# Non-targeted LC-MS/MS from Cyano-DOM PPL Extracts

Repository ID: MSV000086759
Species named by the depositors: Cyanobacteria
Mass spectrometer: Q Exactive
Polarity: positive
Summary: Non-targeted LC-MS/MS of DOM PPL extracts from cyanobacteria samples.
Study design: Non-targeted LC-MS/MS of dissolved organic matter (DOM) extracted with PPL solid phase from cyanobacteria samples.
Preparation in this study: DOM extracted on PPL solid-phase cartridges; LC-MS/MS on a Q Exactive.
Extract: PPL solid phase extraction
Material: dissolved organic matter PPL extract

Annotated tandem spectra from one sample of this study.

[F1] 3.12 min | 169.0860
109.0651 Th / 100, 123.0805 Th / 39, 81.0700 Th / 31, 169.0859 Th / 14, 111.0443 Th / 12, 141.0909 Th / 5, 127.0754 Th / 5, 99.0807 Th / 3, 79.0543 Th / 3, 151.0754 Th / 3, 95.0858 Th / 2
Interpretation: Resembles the [M+H-H2O]+ spectrum of Vanylglycol (COc1cc(C(O)CO)ccc1O, m/z 167.0703); the precursor differs by +H2. 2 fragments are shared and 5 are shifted. Ion formula C9H13O3+. The link is tentative.
Peaks: 79.0543 = C6H7+ (loss of C3H6O3) | 81.0700 = C6H9+ (loss of C3H4O3) | 109.0651 = C7H9O+ (loss of C2H4O2) | 111.0443 = C6H7O2+ (loss of C3H6O) | 123.0805 = C8H11O+ (loss of CH2O2) | 127.0754 = C7H11O2+ (loss of C2H2O) | 151.0754 = C9H11O2+ (loss of H2O) | 169.0859 = C9H13O3+ (precursor)

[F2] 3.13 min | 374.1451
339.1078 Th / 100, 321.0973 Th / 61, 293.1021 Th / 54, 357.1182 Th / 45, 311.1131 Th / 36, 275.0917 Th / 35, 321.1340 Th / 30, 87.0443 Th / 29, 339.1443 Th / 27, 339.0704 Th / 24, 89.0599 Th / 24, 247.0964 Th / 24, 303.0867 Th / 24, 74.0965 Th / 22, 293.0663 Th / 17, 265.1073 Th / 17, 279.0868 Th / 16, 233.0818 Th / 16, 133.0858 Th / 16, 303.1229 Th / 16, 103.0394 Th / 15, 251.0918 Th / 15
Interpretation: The ion is C16H24NO9+.
Peaks: 87.0443 = C4H7O2+ | 89.0599 = C4H9O2+ | 103.0394 = C4H7O3+ | 133.0858 = C6H13O3+ | 233.0818 = C13H13O4+ | 247.0964 = C14H15O4+ | 251.0918 = C13H15O5+ | 265.1073 = C14H17O5+ | 275.0917 = C15H15O5+ (loss of CH9NO4) | 279.0868 = C14H15O6+ (loss of C2H9NO3) | 293.0663 = C14H13O7+ (loss of C2H11NO2) | 293.1021 = C15H17O6+ (loss of CH7NO3) | 303.0867 = C16H15O6+ (loss of H9NO3) | 311.1131 = C15H19O7+ (loss of CH5NO2) | 321.0973 = C16H17O7+ (loss of 2 H2O + NH3) | 339.1078 = C16H19O8+ (loss of H2O + NH3) | 357.1182 = C16H21O9+ (loss of NH3)

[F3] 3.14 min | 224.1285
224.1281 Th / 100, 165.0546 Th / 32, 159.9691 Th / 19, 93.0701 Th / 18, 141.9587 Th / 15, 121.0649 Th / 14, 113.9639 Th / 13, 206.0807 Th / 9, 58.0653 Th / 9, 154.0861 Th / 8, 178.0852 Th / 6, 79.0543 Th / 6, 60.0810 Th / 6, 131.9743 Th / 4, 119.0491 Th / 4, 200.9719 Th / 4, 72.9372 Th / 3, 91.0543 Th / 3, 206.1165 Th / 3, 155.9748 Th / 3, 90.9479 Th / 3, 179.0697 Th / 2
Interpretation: The ion is C12H18NO3+.
Peaks: 58.0653 = C3H8N+ | 60.0810 = C3H10N+ | 79.0543 = C6H7+ | 91.0543 = C7H7+ | 93.0701 = C7H9+ | 119.0491 = C8H7O+ | 121.0649 = C8H9O+ | 154.0861 = C8H12NO2+ (loss of C4H6O) | 165.0546 = C9H9O3+ (loss of C3H9N) | 179.0697 = C10H11O3+ (loss of C2H7N) | 224.1281 = C12H18NO3+ (precursor)

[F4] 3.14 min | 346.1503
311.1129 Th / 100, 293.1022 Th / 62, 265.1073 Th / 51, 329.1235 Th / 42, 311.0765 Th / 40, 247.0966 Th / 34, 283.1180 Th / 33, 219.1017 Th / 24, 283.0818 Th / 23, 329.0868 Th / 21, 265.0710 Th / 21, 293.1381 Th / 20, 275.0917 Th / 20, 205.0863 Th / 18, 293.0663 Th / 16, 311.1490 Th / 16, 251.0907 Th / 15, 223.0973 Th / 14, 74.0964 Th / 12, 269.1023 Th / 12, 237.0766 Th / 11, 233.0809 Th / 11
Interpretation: Likely formula C15H20O8 ([M+NH4]+, ion C15H24NO8+).
Peaks: 205.0863 = C12H13O3+ | 219.1017 = C13H15O3+ | 223.0973 = C12H15O4+ | 233.0809 = C13H13O4+ | 237.0766 = C12H13O5+ | 247.0966 = C14H15O4+ (loss of CH9NO4) | 251.0907 = C13H15O5+ (loss of C2H9NO3) | 265.0710 = C13H13O6+ (loss of C2H11NO2) | 265.1073 = C14H17O5+ (loss of CH7NO3) | 269.1023 = C13H17O6+ (loss of C2H7NO2) | 275.0917 = C15H15O5+ (loss of H9NO3) | 283.0818 = C13H15O7+ (loss of C2H9NO) | 283.1180 = C14H19O6+ (loss of CH5NO2) | 293.1022 = C15H17O6+ (loss of 2 H2O + NH3) | 311.1129 = C15H19O7+ (loss of H2O + NH3) | 329.1235 = C15H21O8+ (loss of NH3)

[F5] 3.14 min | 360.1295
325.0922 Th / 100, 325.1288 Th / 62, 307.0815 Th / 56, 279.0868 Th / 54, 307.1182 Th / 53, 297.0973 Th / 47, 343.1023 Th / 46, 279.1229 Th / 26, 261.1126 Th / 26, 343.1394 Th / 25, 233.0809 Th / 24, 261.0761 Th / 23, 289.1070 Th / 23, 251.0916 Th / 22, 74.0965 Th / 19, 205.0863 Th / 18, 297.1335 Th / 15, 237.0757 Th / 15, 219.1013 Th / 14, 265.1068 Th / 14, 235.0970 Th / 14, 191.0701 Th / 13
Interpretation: Likely formula C15H18O9 ([M+NH4]+, ion C15H22NO9+).
Peaks: 191.0701 = C11H11O3+ | 205.0863 = C12H13O3+ | 219.1013 = C13H15O3+ | 233.0809 = C13H13O4+ | 235.0970 = C13H15O4+ | 237.0757 = C12H13O5+ | 251.0916 = C13H15O5+ | 261.0761 = C14H13O5+ (loss of CH9NO4) | 265.1068 = C14H17O5+ (loss of CH5NO4) | 279.0868 = C14H15O6+ (loss of CH7NO3) | 297.0973 = C14H17O7+ (loss of CH5NO2) | 307.0815 = C15H15O7+ (loss of 2 H2O + NH3) | 325.0922 = C15H17O8+ (loss of H2O + NH3) | 343.1023 = C15H19O9+ (loss of NH3)

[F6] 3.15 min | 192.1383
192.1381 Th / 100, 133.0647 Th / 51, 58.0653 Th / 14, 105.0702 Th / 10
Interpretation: The ion is C12H18NO+.
Ranked candidates for C12H18NO [M]+: (4-acetylphenyl)methyl-trimethylazanium, CC(=O)c1ccc(C[N+](C)(C)C)cc1 (30%) | other (70%)
Peaks: 58.0653 = C3H8N+ | 105.0702 = C8H9+ (loss of C4H9NO) | 133.0647 = C9H9O+ (loss of C3H9N) | 192.1381 = C12H18NO+ (precursor)

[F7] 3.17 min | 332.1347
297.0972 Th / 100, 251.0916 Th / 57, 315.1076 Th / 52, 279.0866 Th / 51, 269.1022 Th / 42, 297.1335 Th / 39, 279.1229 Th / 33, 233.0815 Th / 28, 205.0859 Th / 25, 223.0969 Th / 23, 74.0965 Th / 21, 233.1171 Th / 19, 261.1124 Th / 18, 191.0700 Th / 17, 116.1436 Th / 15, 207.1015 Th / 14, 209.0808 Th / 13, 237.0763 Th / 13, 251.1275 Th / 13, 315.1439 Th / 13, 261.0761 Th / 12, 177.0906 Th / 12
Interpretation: The ion is C14H22NO8+.
Peaks: 177.0906 = C11H13O2+ | 191.0700 = C11H11O3+ | 205.0859 = C12H13O3+ | 207.1015 = C12H15O3+ | 209.0808 = C11H13O4+ | 223.0969 = C12H15O4+ | 233.0815 = C13H13O4+ (loss of CH9NO4) | 237.0763 = C12H13O5+ (loss of C2H9NO3) | 251.0916 = C13H15O5+ (loss of CH7NO3) | 261.0761 = C14H13O5+ (loss of H9NO3) | 269.1022 = C13H17O6+ (loss of CH5NO2) | 279.0866 = C14H15O6+ (loss of 2 H2O + NH3) | 297.0972 = C14H17O7+ (loss of H2O + NH3) | 315.1076 = C14H19O8+ (loss of NH3)

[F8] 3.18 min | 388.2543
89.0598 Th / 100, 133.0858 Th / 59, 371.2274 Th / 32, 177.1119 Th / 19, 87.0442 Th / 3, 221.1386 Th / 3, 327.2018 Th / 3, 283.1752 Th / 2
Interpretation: C16H34O9, seen as [M+NH4]+; assigned to Octaethylene glycol, OCCOCCOCCOCCOCCOCCOCCOCCO.
Ranked candidates for C16H34O9 [M+NH4]+: Octaethylene glycol, OCCOCCOCCOCCOCCOCCOCCOCCO (92%) | other (8%)
Peaks: 89.0598 = C4H9O2+ (piece *CCOCCO) | 133.0858 = C6H13O3+ (piece *CCOCCOCCO) | 177.1119 = C8H17O4+ (piece *CCOCCOCCOCCO) | 371.2274 = C16H35O9+ (loss of NH3)

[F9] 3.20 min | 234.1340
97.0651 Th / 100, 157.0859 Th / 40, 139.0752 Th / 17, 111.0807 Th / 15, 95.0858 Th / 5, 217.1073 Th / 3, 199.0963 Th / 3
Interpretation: The ion is C10H20NO5+. Likely class: Lactones.
Peaks: 95.0858 = C7H11+ | 97.0651 = C6H9O+ | 111.0807 = C7H11O+ | 139.0752 = C8H11O2+ (loss of C2H9NO3) | 157.0859 = C8H13O3+ (loss of C2H7NO2)

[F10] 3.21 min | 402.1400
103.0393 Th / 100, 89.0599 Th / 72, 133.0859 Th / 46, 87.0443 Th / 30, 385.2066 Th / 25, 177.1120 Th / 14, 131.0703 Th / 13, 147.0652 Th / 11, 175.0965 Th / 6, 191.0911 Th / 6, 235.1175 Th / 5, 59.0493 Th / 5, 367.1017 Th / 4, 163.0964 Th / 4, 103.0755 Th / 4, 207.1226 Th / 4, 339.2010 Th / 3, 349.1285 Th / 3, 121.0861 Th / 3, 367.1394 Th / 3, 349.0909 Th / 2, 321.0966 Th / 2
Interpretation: Likely formula C17H20O10 ([M+NH4]+, ion C17H24NO10+).
Peaks: 59.0493 = C3H7O+ | 87.0443 = C4H7O2+ | 89.0599 = C4H9O2+ | 103.0393 = C4H7O3+ | 103.0755 = C5H11O2+ | 131.0703 = C6H11O3+ | 133.0859 = C6H13O3+ | 147.0652 = C6H11O4+ | 163.0964 = C7H15O4+ | 175.0965 = C8H15O4+ | 177.1120 = C8H17O4+ | 191.0911 = C8H15O5+ | 207.1226 = C9H19O5+ | 235.1175 = C10H19O6+ | 367.1017 = C17H19O9+ (loss of H2O + NH3)

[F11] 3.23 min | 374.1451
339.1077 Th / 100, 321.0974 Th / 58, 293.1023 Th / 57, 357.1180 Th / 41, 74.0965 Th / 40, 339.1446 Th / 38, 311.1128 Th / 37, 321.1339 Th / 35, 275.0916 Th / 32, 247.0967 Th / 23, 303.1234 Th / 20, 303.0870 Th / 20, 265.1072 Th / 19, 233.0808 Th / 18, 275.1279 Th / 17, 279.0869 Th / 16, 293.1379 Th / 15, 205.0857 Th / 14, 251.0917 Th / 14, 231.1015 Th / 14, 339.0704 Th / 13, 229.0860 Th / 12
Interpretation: The ion is C16H24NO9+.
Peaks: 205.0857 = C12H13O3+ | 229.0860 = C14H13O3+ | 231.1015 = C14H15O3+ | 233.0808 = C13H13O4+ | 247.0967 = C14H15O4+ | 251.0917 = C13H15O5+ | 265.1072 = C14H17O5+ | 275.0916 = C15H15O5+ (loss of CH9NO4) | 279.0869 = C14H15O6+ (loss of C2H9NO3) | 293.1023 = C15H17O6+ (loss of CH7NO3) | 303.0870 = C16H15O6+ (loss of H9NO3) | 311.1128 = C15H19O7+ (loss of CH5NO2) | 321.0974 = C16H17O7+ (loss of 2 H2O + NH3) | 339.1077 = C16H19O8+ (loss of H2O + NH3) | 357.1180 = C16H21O9+ (loss of NH3)

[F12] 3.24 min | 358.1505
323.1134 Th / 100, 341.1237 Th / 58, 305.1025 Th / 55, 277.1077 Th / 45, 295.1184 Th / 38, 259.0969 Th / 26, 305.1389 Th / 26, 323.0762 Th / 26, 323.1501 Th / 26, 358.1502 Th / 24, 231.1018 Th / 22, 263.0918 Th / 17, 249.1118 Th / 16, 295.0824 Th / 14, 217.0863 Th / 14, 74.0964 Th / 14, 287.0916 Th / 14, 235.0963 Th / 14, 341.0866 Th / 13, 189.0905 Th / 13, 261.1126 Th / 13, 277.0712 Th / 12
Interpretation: Likely formula C16H20O8 ([M+NH4]+, ion C16H24NO8+).
Peaks: 189.0905 = C12H13O2+ | 217.0863 = C13H13O3+ | 231.1018 = C14H15O3+ | 235.0963 = C13H15O4+ | 249.1118 = C14H17O4+ | 259.0969 = C15H15O4+ (loss of CH9NO4) | 261.1126 = C15H17O4+ (loss of CH7NO4) | 263.0918 = C14H15O5+ (loss of C2H9NO3) | 277.0712 = C14H13O6+ (loss of C2H11NO2) | 277.1077 = C15H17O5+ (loss of CH7NO3) | 287.0916 = C16H15O5+ (loss of H9NO3) | 295.0824 = C14H15O7+ (loss of C2H9NO) | 295.1184 = C15H19O6+ (loss of CH5NO2) | 305.1025 = C16H17O6+ (loss of 2 H2O + NH3) | 323.1134 = C16H19O7+ (loss of H2O + NH3) | 341.1237 = C16H21O8+ (loss of NH3) | 358.1502 = C16H24NO8+ (precursor)
